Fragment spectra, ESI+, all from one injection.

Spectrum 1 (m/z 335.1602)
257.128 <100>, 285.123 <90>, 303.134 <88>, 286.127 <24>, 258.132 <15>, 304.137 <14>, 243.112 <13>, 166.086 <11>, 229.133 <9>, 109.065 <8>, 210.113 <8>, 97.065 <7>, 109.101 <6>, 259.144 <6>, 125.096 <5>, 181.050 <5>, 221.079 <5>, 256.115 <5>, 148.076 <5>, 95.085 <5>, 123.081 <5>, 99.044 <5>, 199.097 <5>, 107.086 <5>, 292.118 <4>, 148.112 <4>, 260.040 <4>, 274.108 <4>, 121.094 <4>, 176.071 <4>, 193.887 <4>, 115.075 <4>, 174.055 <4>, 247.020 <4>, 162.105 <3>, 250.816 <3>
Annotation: Likely formula C17H22N2O5 ([M+H]+, ion C17H23N2O5+). Observed at 3.3 min.
Fragment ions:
  95.085 C7H11+
  97.065 C6H9O+
  99.044 C5H7O2+
  107.086 C8H11+
  109.065 C7H9O+
  109.101 C8H13+
  123.081 C8H11O+
  125.096 C8H13O+
  148.076 C9H10NO+
  148.112 C10H14N+
  166.086 C9H12NO2+
  181.050 C9H9O4+
  199.097 C10H15O4+
  210.113 C11H16NO3+
  229.133 C14H17N2O+
  243.112 C14H15N2O2+
  257.128 C15H17N2O2+
  259.144 C15H19N2O2+
  274.108 C15H16NO4+
  285.123 C16H17N2O3+
  292.118 C15H18NO5+
  303.134 C16H19N2O4+

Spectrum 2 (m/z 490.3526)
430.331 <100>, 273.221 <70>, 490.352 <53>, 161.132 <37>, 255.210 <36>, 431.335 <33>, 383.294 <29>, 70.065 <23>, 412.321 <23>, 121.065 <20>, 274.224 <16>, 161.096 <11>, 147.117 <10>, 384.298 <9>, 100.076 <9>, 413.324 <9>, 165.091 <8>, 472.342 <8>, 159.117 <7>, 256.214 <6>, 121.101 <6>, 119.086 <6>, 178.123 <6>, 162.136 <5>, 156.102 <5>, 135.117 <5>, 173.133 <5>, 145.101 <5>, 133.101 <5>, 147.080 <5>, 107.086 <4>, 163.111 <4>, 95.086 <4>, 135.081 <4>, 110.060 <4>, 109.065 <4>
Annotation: Ion formula C29H48NO5+; adduct and structure open. Class: Steroids and steroid derivatives. Observed at 3.7 min.
Fragment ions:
  70.065 C4H8N+
  95.086 C7H11+
  100.076 C5H10NO+
  107.086 C8H11+
  119.086 C9H11+
  121.065 C8H9O+
  121.101 C9H13+
  133.101 C10H13+
  135.117 C10H15+
  145.101 C11H13+
  147.080 C10H11O+
  147.117 C11H15+
  156.102 C8H14NO2+
  159.117 C12H15+
  161.096 C11H13O+
  161.132 C12H17+
  163.111 C11H15O+
  165.091 C10H13O2+
  173.133 C13H17+
  178.123 C11H16NO+
  255.210 C19H27+
  273.221 C19H29O+
  383.294 C26H39O2+
  412.321 C27H42NO2+
  430.331 C27H44NO3+
  472.342 C29H46NO4+
  490.352 precursor

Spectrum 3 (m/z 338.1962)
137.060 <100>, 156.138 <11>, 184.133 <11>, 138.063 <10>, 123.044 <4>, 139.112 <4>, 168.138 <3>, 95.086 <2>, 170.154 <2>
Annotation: Likely formula C18H27NO5 ([M+H]+, ion C18H28NO5+). Class: Phenols. Observed at 3.5 min.
Fragment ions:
  123.044 C7H7O2+
  137.060 C8H9O2+
  139.112 C9H15O+
  156.138 C9H18NO+
  184.133 C10H18NO2+
Possible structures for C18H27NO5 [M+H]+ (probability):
  0.17 COc1cc(CNC(=O)CCCCCCCCC(=O)O)ccc1O (in silico)
  0.05 COc1cc(CNC(=O)C(O)(O)CCCC=CC(C)C)ccc1O
  0.04 COc1cc(CNC(=O)CCCCCCC(C)C(=O)O)ccc1O (in silico)
  0.74 other

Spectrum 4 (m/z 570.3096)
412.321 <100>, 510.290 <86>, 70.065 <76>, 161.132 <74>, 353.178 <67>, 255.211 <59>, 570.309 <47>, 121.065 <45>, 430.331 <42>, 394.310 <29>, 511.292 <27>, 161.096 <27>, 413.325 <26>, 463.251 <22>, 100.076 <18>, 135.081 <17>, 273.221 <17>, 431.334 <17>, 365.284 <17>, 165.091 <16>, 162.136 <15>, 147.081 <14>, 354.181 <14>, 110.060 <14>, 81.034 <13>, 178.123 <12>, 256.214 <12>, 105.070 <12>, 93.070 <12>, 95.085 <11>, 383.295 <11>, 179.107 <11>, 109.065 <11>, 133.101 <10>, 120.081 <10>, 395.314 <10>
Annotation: Likely formula C29H47NO8S ([M+H]+, ion C29H48NO8S+). Class: Steroids and steroid derivatives. Observed at 3.5 min.
Fragment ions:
  70.065 C4H8N+
  81.034 C5H5O+
  93.070 C7H9+
  95.085 C7H11+
  100.076 C5H10NO+
  105.070 C8H9+
  109.065 C7H9O+
  110.060 C6H8NO+
  120.081 C8H10N+
  121.065 C8H9O+
  133.101 C10H13+
  135.081 C9H11O+
  147.081 C10H11O+
  161.096 C11H13O+
  161.132 C12H17+
  165.091 C10H13O2+
  178.123 C11H16NO+
  179.107 C11H15O2+
  255.211 C19H27+
  273.221 C19H29O+
  353.178 C19H29O4S+
  365.284 C26H37O+
  383.295 C26H39O2+
  394.310 C27H40NO+
  412.321 C27H42NO2+
  430.331 C27H44NO3+
  463.251 C26H39O5S+
  510.290 C27H44NO6S+
  570.309 precursor

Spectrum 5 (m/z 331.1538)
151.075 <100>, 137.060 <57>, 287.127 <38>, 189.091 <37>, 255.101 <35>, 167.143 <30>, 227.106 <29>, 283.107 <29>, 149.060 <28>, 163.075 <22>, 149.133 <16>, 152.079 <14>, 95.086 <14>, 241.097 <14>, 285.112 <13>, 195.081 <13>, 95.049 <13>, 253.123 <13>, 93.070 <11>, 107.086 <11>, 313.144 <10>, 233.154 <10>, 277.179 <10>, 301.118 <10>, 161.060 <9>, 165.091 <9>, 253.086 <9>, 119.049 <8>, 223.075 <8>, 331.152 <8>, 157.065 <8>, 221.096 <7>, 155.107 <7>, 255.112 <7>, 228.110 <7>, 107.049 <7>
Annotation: Ion formula C19H23O5+; adduct and structure open. Observed at 3.3 min.
Fragment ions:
  93.070 C7H9+
  95.049 C6H7O+
  95.086 C7H11+
  107.049 C7H7O+
  107.086 C8H11+
  119.049 C8H7O+
  137.060 C8H9O2+
  149.060 C9H9O2+
  149.133 C11H17+
  151.075 C9H11O2+
  155.107 C9H15O2+
  157.065 C11H9O+
  161.060 C10H9O2+
  163.075 C10H11O2+
  165.091 C10H13O2+
  167.143 C11H19O+
  189.091 C12H13O2+
  195.081 C14H11O+
  221.096 C16H13O+
  227.106 C15H15O2+
  233.154 C15H21O2+
  253.086 C16H13O3+
  253.123 C17H17O2+
  255.101 C16H15O3+
  285.112 C17H17O4+
  287.127 C17H19O4+
  313.144 C19H21O4+
  331.152 precursor

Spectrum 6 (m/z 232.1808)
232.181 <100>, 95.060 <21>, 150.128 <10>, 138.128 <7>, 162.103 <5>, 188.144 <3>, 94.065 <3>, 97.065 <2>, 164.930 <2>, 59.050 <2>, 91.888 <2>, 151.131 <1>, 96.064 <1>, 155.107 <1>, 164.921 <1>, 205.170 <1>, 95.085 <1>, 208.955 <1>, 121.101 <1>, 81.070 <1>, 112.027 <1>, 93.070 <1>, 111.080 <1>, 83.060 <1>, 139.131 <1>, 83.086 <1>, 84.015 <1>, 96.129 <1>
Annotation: Ion formula C14H22N3+; adduct and structure open. Observed at 3.6 min.
Fragment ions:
  81.070 C6H9+
  83.060 C4H7N2+
  83.086 C6H11+
  93.070 C7H9+
  94.065 C6H8N+
  95.060 C5H7N2+
  95.085 C7H11+
  121.101 C9H13+
  138.128 C9H16N+
  150.128 C10H16N+
  162.103 C9H12N3+
  188.144 C13H18N+
  205.170 C13H21N2+
  232.181 precursor

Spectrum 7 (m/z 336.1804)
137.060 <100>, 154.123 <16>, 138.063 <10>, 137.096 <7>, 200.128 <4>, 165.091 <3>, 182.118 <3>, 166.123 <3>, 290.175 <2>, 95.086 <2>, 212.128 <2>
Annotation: Likely formula C18H25NO5 ([M+H]+, ion C18H26NO5+). Observed at 3.4 min.
Fragment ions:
  137.060 C8H9O2+
  137.096 C9H13O+
  154.123 C9H16NO+
Possible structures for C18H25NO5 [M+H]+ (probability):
  0.18 COc1cc(CNC(=O)CCCCC=CC(C)C(=O)O)ccc1O (in silico)
  0.82 other

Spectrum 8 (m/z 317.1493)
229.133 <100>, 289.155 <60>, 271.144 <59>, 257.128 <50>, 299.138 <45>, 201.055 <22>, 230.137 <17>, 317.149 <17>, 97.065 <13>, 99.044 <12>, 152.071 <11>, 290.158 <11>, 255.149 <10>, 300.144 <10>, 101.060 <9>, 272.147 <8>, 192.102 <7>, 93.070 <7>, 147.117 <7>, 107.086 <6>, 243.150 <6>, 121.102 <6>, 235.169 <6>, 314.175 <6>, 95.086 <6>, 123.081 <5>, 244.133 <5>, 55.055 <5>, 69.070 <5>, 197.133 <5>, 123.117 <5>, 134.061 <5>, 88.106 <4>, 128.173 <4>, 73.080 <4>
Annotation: Likely formula C17H20N2O4 ([M+H]+, ion C17H21N2O4+). Class: Tetrapyrroles and derivatives. Observed at 3.8 min.
Fragment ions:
  55.055 C4H7+
  69.070 C5H9+
  93.070 C7H9+
  95.086 C7H11+
  97.065 C6H9O+
  99.044 C5H7O2+
  101.060 C5H9O2+
  107.086 C8H11+
  121.102 C9H13+
  123.081 C8H11O+
  123.117 C9H15+
  134.061 C8H8NO+
  147.117 C11H15+
  152.071 C8H10NO2+
  192.102 C11H14NO2+
  197.133 C15H17+
  201.055 C12H9O3+
  229.133 C14H17N2O+
  244.133 C15H18NO2+
  255.149 C16H19N2O+
  257.128 C15H17N2O2+
  271.144 C16H19N2O2+
  289.155 C16H21N2O3+
  299.138 C17H19N2O3+
  317.149 precursor
Possible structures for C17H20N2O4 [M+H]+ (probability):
  0.11 CCC1=C(C)C(=O)NC1=Cc1[nH]c(C=O)c(CCC(=O)O)c1C (in silico)
  0.05 CCC1=C(C)C(=Cc2[nH]c(C=O)c(CCC(=O)O)c2C)NC1=O (in silico)
  0.84 other

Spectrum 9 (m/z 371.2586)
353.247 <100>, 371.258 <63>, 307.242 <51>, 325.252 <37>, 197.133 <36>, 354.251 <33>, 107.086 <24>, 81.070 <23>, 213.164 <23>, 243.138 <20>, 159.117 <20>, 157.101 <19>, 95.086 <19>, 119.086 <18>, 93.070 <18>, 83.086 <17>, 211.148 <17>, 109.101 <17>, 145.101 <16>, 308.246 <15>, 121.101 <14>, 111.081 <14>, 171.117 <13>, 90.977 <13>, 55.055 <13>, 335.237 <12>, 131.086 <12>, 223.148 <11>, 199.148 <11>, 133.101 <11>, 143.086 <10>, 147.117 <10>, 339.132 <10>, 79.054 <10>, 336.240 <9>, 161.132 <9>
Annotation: Ion formula C24H35O3+; adduct and structure open. Class: Steroids and steroid derivatives. Observed at 3.7 min.
Fragment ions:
  55.055 C4H7+
  79.054 C6H7+
  81.070 C6H9+
  83.086 C6H11+
  93.070 C7H9+
  95.086 C7H11+
  107.086 C8H11+
  109.101 C8H13+
  111.081 C7H11O+
  119.086 C9H11+
  121.101 C9H13+
  131.086 C10H11+
  133.101 C10H13+
  143.086 C11H11+
  145.101 C11H13+
  147.117 C11H15+
  157.101 C12H13+
  159.117 C12H15+
  161.132 C12H17+
  171.117 C13H15+
  197.133 C15H17+
  199.148 C15H19+
  211.148 C16H19+
  213.164 C16H21+
  223.148 C17H19+
  243.138 C16H19O2+
  307.242 C23H31+
  325.252 C23H33O+
  335.237 C24H31O+
  353.247 C24H33O2+
  371.258 precursor

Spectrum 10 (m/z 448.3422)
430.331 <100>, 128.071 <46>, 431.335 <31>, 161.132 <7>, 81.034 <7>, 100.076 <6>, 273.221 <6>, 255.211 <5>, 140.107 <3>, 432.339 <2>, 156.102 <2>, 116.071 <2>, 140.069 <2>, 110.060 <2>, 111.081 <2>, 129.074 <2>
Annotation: Ion formula C27H46NO4+; adduct and structure open. Class: Steroids and steroid derivatives. Observed at 3.4 min.
Fragment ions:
  81.034 C5H5O+
  100.076 C5H10NO+
  128.071 C6H10NO2+
  161.132 C12H17+
  255.211 C19H27+
  273.221 C19H29O+
  430.331 C27H44NO3+

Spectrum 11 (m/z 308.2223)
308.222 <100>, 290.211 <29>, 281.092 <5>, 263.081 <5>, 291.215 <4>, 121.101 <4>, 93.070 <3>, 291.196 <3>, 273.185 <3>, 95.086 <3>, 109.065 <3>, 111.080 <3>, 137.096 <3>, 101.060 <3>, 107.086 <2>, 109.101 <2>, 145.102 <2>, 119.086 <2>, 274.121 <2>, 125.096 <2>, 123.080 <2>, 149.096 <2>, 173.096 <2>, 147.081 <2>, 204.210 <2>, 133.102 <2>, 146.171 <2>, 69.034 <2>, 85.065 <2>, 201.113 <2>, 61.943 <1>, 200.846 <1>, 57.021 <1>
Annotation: Ion formula C18H30NO3+; adduct and structure open. Observed at 3.5 min.
Fragment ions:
  69.034 C4H5O+
  85.065 C5H9O+
  93.070 C7H9+
  95.086 C7H11+
  101.060 C5H9O2+
  107.086 C8H11+
  109.065 C7H9O+
  109.101 C8H13+
  111.080 C7H11O+
  119.086 C9H11+
  121.101 C9H13+
  123.080 C8H11O+
  125.096 C8H13O+
  133.102 C10H13+
  137.096 C9H13O+
  145.102 C11H13+
  147.081 C10H11O+
  149.096 C10H13O+
  273.185 C18H25O2+
  290.211 C18H28NO2+
  291.196 C18H27O3+
  308.222 precursor

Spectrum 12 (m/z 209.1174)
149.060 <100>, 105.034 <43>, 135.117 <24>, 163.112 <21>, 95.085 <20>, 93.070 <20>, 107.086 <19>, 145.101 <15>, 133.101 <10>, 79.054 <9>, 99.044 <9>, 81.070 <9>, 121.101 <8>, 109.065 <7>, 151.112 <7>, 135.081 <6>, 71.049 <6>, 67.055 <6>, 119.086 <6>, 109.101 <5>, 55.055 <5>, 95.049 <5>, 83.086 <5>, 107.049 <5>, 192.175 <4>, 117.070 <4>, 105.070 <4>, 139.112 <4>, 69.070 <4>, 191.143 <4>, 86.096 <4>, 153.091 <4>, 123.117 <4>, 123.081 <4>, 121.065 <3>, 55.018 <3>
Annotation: Ion formula C12H17O3+; adduct and structure open. Observed at 3.5 min.
Fragment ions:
  55.055 C4H7+
  67.055 C5H7+
  69.070 C5H9+
  71.049 C4H7O+
  79.054 C6H7+
  81.070 C6H9+
  83.086 C6H11+
  93.070 C7H9+
  95.049 C6H7O+
  95.085 C7H11+
  99.044 C5H7O2+
  105.034 C7H5O+
  105.070 C8H9+
  107.049 C7H7O+
  107.086 C8H11+
  109.065 C7H9O+
  109.101 C8H13+
  117.070 C9H9+
  119.086 C9H11+
  121.101 C9H13+
  133.101 C10H13+
  135.081 C9H11O+
  135.117 C10H15+
  139.112 C9H15O+
  145.101 C11H13+
  149.060 C9H9O2+
  151.112 C10H15O+
  163.112 C11H15O+

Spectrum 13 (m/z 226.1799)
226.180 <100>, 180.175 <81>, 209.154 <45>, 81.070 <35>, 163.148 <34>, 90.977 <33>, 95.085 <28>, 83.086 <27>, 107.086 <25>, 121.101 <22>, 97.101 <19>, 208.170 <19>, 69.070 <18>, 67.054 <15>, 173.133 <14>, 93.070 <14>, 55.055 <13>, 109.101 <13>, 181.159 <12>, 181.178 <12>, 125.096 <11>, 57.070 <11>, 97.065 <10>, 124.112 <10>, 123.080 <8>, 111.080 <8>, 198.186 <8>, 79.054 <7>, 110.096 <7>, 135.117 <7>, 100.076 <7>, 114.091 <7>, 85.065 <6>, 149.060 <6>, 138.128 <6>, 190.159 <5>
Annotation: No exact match. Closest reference: FA 13:1;O2 ([M+H-H2O]+ 227.1642), shifted by -0.9840 (+HN -O). That gives C13H24NO2+. The link is tentative. Observed at 3.8 min.
Fragment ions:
  55.055 C4H7+
  57.070 C4H9+
  67.054 C5H7+
  69.070 C5H9+
  79.054 C6H7+
  81.070 C6H9+
  83.086 C6H11+
  85.065 C5H9O+
  93.070 C7H9+
  95.085 C7H11+
  97.065 C6H9O+
  97.101 C7H13+
  100.076 C5H10NO+
  107.086 C8H11+
  109.101 C8H13+
  110.096 C7H12N+
  111.080 C7H11O+
  114.091 C6H12NO+
  121.101 C9H13+
  124.112 C8H14N+
  125.096 C8H13O+
  135.117 C10H15+
  138.128 C9H16N+
  163.148 C12H19+
  180.175 C12H22N+
  181.159 C12H21O+
  226.180 precursor

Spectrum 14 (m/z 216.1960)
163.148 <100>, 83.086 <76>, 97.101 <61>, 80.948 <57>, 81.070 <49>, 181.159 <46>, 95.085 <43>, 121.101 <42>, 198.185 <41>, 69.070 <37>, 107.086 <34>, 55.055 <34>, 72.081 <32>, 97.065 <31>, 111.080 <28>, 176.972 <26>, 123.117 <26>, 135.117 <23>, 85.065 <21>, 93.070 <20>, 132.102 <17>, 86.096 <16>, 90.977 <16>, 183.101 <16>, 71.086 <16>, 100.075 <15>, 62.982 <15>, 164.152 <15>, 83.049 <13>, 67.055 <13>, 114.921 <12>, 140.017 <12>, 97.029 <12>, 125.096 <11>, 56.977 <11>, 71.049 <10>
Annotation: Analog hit: 12-Hydroxy lauric acid | O=C(O)CCCCCCCCCCCO | [M+H]+ | delta -0.9840 | +HN -O. Formula C12H25NO2, [M+H]+. The scaffold is a hypothesis. Observed at 3.6 min.
Fragment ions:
  55.055 C4H7+
  67.055 C5H7+
  69.070 C5H9+
  71.049 C4H7O+
  71.086 C5H11+
  72.081 C4H10N+
  81.070 C6H9+
  83.049 C5H7O+
  83.086 C6H11+
  85.065 C5H9O+
  93.070 C7H9+
  95.085 C7H11+
  97.065 C6H9O+
  97.101 C7H13+
  100.075 C5H10NO+
  107.086 C8H11+
  111.080 C7H11O+
  121.101 C9H13+
  123.117 C9H15+
  135.117 C10H15+
  163.148 C12H19+
  181.159 C12H21O+
  198.185 C12H24NO+

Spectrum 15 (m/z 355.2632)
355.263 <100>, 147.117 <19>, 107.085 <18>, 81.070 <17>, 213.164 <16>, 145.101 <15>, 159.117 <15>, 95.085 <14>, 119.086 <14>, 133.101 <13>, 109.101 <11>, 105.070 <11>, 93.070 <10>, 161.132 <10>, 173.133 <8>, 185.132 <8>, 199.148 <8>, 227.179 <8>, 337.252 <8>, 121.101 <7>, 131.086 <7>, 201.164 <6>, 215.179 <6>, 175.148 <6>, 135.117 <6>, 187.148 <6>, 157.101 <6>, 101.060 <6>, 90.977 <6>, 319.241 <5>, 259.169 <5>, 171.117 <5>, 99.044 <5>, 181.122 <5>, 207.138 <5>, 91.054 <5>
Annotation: Ion formula C24H35O2+; adduct and structure open. Class: Steroids and steroid derivatives. Observed at 3.8 min.
Fragment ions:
  81.070 C6H9+
  91.054 C7H7+
  93.070 C7H9+
  95.085 C7H11+
  99.044 C5H7O2+
  101.060 C5H9O2+
  105.070 C8H9+
  107.085 C8H11+
  109.101 C8H13+
  119.086 C9H11+
  121.101 C9H13+
  131.086 C10H11+
  133.101 C10H13+
  135.117 C10H15+
  145.101 C11H13+
  147.117 C11H15+
  157.101 C12H13+
  159.117 C12H15+
  161.132 C12H17+
  171.117 C13H15+
  173.133 C13H17+
  175.148 C13H19+
  181.122 C11H17O2+
  185.132 C14H17+
  187.148 C14H19+
  199.148 C15H19+
  201.164 C15H21+
  207.138 C13H19O2+
  213.164 C16H21+
  215.179 C16H23+
  227.179 C17H23+
  259.169 C17H23O2+
  319.241 C24H31+
  337.252 C24H33O+
  355.263 precursor

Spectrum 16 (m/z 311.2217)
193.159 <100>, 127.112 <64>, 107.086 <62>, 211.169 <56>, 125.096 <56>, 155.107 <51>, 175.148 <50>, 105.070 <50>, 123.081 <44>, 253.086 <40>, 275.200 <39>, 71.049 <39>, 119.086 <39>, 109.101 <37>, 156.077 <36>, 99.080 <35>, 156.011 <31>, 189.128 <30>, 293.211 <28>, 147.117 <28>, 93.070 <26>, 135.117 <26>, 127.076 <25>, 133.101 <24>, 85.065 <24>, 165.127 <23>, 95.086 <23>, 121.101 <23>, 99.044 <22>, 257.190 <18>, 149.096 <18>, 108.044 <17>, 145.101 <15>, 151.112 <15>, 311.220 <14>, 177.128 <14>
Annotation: Ion formula C18H31O4+; adduct and structure open. Observed at 3.5 min.
Fragment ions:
  71.049 C4H7O+
  85.065 C5H9O+
  93.070 C7H9+
  95.086 C7H11+
  99.044 C5H7O2+
  99.080 C6H11O+
  105.070 C8H9+
  107.086 C8H11+
  109.101 C8H13+
  119.086 C9H11+
  121.101 C9H13+
  123.081 C8H11O+
  125.096 C8H13O+
  127.076 C7H11O2+
  127.112 C8H15O+
  133.101 C10H13+
  135.117 C10H15+
  145.101 C11H13+
  147.117 C11H15+
  149.096 C10H13O+
  151.112 C10H15O+
  155.107 C9H15O2+
  165.127 C11H17O+
  175.148 C13H19+
  177.128 C12H17O+
  193.159 C13H21O+
  211.169 C13H23O2+
  257.190 C18H25O+
  275.200 C18H27O2+
  293.211 C18H29O3+
  311.220 precursor

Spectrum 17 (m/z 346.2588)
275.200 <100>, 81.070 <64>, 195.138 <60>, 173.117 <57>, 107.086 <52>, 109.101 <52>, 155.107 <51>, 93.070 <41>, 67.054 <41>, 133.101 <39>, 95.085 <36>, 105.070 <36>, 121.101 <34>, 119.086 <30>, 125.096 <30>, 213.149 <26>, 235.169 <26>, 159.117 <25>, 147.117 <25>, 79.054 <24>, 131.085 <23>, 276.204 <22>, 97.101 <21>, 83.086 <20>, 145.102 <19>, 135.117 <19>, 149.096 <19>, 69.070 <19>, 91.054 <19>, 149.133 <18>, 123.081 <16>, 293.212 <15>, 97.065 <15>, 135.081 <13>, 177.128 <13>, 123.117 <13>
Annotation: Likely formula C18H32O5 ([M+NH4]+, ion C18H36NO5+). Class: Fatty Acyls. Observed at 3.7 min.
Fragment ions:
  67.054 C5H7+
  69.070 C5H9+
  79.054 C6H7+
  81.070 C6H9+
  83.086 C6H11+
  91.054 C7H7+
  93.070 C7H9+
  95.085 C7H11+
  97.065 C6H9O+
  97.101 C7H13+
  105.070 C8H9+
  107.086 C8H11+
  109.101 C8H13+
  119.086 C9H11+
  121.101 C9H13+
  123.081 C8H11O+
  123.117 C9H15+
  125.096 C8H13O+
  131.085 C10H11+
  133.101 C10H13+
  135.081 C9H11O+
  135.117 C10H15+
  145.102 C11H13+
  147.117 C11H15+
  149.096 C10H13O+
  149.133 C11H17+
  155.107 C9H15O2+
  159.117 C12H15+
  173.117 C9H17O3+
  177.128 C12H17O+
  213.149 C12H21O3+
  235.169 C15H23O2+
  275.200 C18H27O2+
  293.212 C18H29O3+

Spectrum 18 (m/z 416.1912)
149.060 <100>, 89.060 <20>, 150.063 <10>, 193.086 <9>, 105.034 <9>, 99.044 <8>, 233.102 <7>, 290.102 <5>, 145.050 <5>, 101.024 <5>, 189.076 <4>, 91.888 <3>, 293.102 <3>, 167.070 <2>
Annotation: Likely formula C19H26O9 ([M+NH4]+, ion C19H30NO9+). Class: Benzene and substituted derivatives. Observed at 3.8 min.
Fragment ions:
  89.060 C4H9O2+
  99.044 C5H7O2+
  101.024 C4H5O3+
  105.034 C7H5O+
  145.050 C6H9O4+
  149.060 C9H9O2+
  189.076 C8H13O5+
  193.086 C11H13O3+
  233.102 C10H17O6+
Possible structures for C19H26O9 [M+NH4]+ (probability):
  0.21 O=C(CCC(=O)OCCOCCOC(=O)c1ccccc1)OCCOCCO (in silico)
  0.79 other

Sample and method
Source: Homo sapiens
Instrument: Q Exactive
Preparation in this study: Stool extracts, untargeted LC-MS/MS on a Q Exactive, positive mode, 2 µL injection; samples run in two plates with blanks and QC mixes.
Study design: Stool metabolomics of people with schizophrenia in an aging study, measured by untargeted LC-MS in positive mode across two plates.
Material: stool
Method: positive mode, Q Exactive
Clinical group: schizophrenia
Study: Schizophrenia and aging study
MassIVE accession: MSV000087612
